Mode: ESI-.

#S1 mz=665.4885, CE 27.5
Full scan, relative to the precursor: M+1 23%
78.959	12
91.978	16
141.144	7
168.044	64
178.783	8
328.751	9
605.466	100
Level 3: SM 28:0;O2 | C33H69N2O6P | [M+HCOO]-. Retention time: 312 s.
Annotated peaks: m/z 605.466 C32H66N2O6P- (C2H4O2 lost) | m/z 78.959 O3P-

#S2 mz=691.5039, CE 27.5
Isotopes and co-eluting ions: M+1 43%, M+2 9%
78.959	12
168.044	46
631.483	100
Lipid SM 30:1;O2 (C35H71N2O6P, [M+HCOO]-); chains and positions are not fixed. Estimated probability 0.97. Retention time: 343 s.
Annotated peaks: m/z 631.483 C34H68N2O6P- (C2H4O2 lost) | m/z 168.044 C4H11NO4P- | m/z 78.959 O3P-

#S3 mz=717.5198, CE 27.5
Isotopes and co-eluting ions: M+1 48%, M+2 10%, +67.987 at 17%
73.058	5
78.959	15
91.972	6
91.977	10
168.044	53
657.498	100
Fragments are those of a sphingomyelin. Mass fits SM 32:2;O2, C37H73N2O6P, as [M+HCOO]-. Retention time: 359 s.
Annotated peaks: m/z 657.498 C36H70N2O6P- (C2H4O2 lost) | m/z 168.044 C4H11NO4P- | m/z 78.959 O3P-

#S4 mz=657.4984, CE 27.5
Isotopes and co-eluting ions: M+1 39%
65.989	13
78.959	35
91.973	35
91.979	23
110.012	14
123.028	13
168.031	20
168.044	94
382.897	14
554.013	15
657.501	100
Composition C36H70N2O6P-; not identified further. This ion alone may not settle the call. Estimated probability 0.95. Retention time: 359 s.
Annotated peaks: m/z 657.501 precursor | m/z 168.044 C4H11NO4P- | m/z 78.959 O3P-

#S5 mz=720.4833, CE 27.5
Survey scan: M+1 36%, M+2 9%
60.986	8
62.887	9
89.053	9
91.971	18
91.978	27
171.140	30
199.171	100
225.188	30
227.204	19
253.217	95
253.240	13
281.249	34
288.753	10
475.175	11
C37H71NO10P-; most likely C36H70NO8P as [M+HCOO]-. No structure assigned. Class: Glycerophospholipids. Estimated probability 0.91. Retention time: 361 s.
Annotated peaks: m/z 281.249 C18H33O2- | m/z 253.217 C16H29O2- | m/z 227.204 C14H27O2- | m/z 225.188 C14H25O2- | m/z 199.171 C12H23O2- | m/z 171.140 C10H19O2-

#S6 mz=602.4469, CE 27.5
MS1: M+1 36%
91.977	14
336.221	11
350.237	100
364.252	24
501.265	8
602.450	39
C33H64NO6S-; most likely C33H65NO6S as [M-H]-. No structure assigned. Class: Fatty Acyls. Estimated probability 0.92. Retention time: 368 s.
Annotated peaks: m/z 602.450 precursor | m/z 364.252 C18H38NO4S- | m/z 350.237 C17H36NO4S- | m/z 336.221 C16H34NO4S-

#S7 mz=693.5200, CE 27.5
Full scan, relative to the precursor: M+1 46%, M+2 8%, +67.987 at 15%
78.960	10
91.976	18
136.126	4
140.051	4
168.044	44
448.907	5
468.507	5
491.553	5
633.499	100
[M+HCOO]- of SM 30:0;O2, C35H73N2O6P (rule-based lipid annotation). Retention time: 371 s.
Annotated peaks: m/z 633.499 C34H70N2O6P- (C2H4O2 lost) | m/z 168.044 C4H11NO4P- | m/z 140.051 C10H6N- | m/z 78.960 O3P-

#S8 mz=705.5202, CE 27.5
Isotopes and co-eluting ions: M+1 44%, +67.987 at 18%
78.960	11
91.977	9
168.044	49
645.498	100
SM 31:1;O2, C36H73N2O6P, [M+HCOO]-; sphingomyelin by its class-specific fragments. Retention time: 375 s.
Annotated peaks: m/z 645.498 C35H70N2O6P- (C2H4O2 lost) | m/z 168.044 C4H11NO4P- | m/z 78.960 O3P-

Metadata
Source: Mus musculus
MS platform: Thermo Q Exactive Orbitrap
Sample metadata: medium: linoleic acid-enriched diet; material: blood plasma; treatment: dimethyl fumarate; diet: LA; sample source: Plasma; chromatography: Reversed phase; Thermo Acclaim C30 (150 x 2.1mm,3um)
Title: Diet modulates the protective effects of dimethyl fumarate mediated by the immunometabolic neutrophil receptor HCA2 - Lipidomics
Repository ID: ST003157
